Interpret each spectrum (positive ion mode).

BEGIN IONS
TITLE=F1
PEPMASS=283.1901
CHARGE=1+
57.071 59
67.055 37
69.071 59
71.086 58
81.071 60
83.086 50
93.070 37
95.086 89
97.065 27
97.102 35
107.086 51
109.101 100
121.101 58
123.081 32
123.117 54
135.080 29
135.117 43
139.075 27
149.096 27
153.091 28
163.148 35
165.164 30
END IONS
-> Ion formula C16H27O4+; adduct and structure open. Estimated probability 1.00. Observed at 644 s.
Fragment ions: m/z 57.071 C4H9+; m/z 67.055 C5H7+; m/z 69.071 C5H9+; m/z 71.086 C5H11+; m/z 81.071 C6H9+; m/z 83.086 C6H11+; m/z 93.070 C7H9+ loss of C9H18O4; m/z 95.086 C7H11+ loss of C9H16O4; m/z 97.065 C6H9O+ loss of C10H18O3; m/z 97.102 C7H13+ loss of C9H14O4; m/z 107.086 C8H11+ loss of C8H16O4; m/z 109.101 C8H13+ loss of C8H14O4; m/z 123.117 C9H15+ loss of C7H12O4; m/z 135.117 C10H15+ loss of C6H12O4; m/z 139.075 C8H11O2+ loss of C8H16O2

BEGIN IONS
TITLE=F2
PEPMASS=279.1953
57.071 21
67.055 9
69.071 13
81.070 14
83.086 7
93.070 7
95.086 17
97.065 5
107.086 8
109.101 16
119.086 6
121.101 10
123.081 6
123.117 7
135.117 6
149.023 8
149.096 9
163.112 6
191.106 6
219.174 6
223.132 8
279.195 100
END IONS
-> Unknown. Observed at 645 s.

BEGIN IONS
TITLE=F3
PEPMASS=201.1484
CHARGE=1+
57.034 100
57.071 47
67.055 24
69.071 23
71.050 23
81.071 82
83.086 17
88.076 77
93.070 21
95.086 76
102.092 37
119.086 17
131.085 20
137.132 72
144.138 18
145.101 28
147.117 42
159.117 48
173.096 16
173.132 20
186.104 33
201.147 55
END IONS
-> C11H21O3+; most likely C11H20O3 as [M+H]+. No structure assigned. Estimated probability 0.95. Observed at 646 s.
Fragment ions: m/z 57.034 C3H5O+ loss of C8H16O2; m/z 57.071 C4H9+ loss of C7H12O3; m/z 67.055 C5H7+ loss of C6H14O3; m/z 69.071 C5H9+ loss of C6H12O3; m/z 71.050 C4H7O+ loss of C7H14O2; m/z 81.071 C6H9+ loss of C5H12O3; m/z 83.086 C6H11+ loss of C5H10O3; m/z 93.070 C7H9+ loss of C4H12O3; m/z 95.086 C7H11+ loss of C4H10O3; m/z 119.086 C9H11+ loss of C2H10O3; m/z 131.085 C10H11+ loss of CH10O3

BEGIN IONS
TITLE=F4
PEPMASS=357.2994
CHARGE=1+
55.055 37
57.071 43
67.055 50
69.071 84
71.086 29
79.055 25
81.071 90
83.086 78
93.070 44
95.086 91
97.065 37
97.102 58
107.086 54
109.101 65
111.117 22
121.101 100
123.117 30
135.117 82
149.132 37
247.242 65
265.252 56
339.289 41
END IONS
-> [M+H]+ of MG 18:1, C21H40O4. Estimated probability 0.97. Observed at 646 s.
Fragment ions: m/z 55.055 C4H7+; m/z 57.071 C4H9+; m/z 67.055 C5H7+; m/z 69.071 C5H9+; m/z 71.086 C5H11+; m/z 79.055 C6H7+; m/z 81.071 C6H9+; m/z 83.086 C6H11+; m/z 93.070 C7H9+; m/z 95.086 C7H11+; m/z 97.065 C6H9O+; m/z 97.102 C7H13+; m/z 107.086 C8H11+; m/z 109.101 C8H13+; m/z 111.117 C8H15+; m/z 123.117 C9H15+; m/z 135.117 C10H15+

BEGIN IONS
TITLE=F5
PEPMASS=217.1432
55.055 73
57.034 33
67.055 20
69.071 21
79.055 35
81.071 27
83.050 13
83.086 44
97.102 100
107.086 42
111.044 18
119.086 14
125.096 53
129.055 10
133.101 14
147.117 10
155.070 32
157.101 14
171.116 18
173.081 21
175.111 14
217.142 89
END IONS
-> No confident match or formula. Observed at 646 s.

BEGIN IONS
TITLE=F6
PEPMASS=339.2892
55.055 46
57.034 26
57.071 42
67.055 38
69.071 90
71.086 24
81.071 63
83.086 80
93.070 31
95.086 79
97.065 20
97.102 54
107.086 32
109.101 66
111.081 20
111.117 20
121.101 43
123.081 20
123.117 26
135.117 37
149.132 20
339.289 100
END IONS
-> Unassigned. Observed at 647 s.

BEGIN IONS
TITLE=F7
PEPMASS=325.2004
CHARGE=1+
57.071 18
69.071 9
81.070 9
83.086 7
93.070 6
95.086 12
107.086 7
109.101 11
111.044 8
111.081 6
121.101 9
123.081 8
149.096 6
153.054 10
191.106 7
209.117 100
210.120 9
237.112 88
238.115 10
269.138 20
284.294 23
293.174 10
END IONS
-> Formula C14H21N5O3 ([M+NH4]+), rings plus double bonds: 7. No structure assigned. Observed at 648 s.
Fragment ions: m/z 57.071 C4H9+; m/z 69.071 C5H9+; m/z 81.070 C6H9+; m/z 83.086 C6H11+; m/z 93.070 C7H9+; m/z 95.086 C7H11+; m/z 107.086 C8H11+; m/z 109.101 C8H13+; m/z 111.044 C6H7O2+; m/z 111.081 C7H11O+; m/z 153.054 C6H7N3O2+•; m/z 209.117 C10H15N3O2+•; m/z 237.112 C9H13N6O2+ loss of C5H12O; m/z 269.138 C10H17N6O3+ loss of C4H8; m/z 293.174 C13H21N6O2+ loss of CH4O

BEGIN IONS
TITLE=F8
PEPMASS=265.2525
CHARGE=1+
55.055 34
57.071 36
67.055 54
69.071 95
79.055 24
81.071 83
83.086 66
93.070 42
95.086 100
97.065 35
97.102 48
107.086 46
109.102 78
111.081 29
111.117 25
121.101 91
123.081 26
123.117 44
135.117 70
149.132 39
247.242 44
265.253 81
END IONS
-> Ion formula C18H33O+; adduct and structure open. Likely class: Fatty Acyls. Estimated probability 1.00. Observed at 650 s.
Fragment ions: m/z 55.055 C4H7+; m/z 57.071 C4H9+; m/z 67.055 C5H7+ loss of C13H26O; m/z 69.071 C5H9+ loss of C13H24O; m/z 79.055 C6H7+ loss of C12H26O; m/z 81.071 C6H9+ loss of C12H24O; m/z 83.086 C6H11+ loss of C12H22O; m/z 93.070 C7H9+ loss of C11H24O; m/z 95.086 C7H11+ loss of C11H22O; m/z 97.065 C6H9O+ loss of C12H24; m/z 97.102 C7H13+ loss of C11H20O; m/z 107.086 C8H11+ loss of C10H22O; m/z 109.102 C8H13+ loss of C10H20O; m/z 111.081 C7H11O+ loss of C11H22; m/z 111.117 C8H15+ loss of C10H18O; m/z 123.117 C9H15+ loss of C9H18O; m/z 135.117 C10H15+ loss of C8H18O; m/z 265.253 C18H33O+ (precursor)

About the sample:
Source given for the study: environmental samples
Method: laboratory 12
Material: algae extract 45% in marine DOM
Extract: PPL solid-phase extraction
Dataset: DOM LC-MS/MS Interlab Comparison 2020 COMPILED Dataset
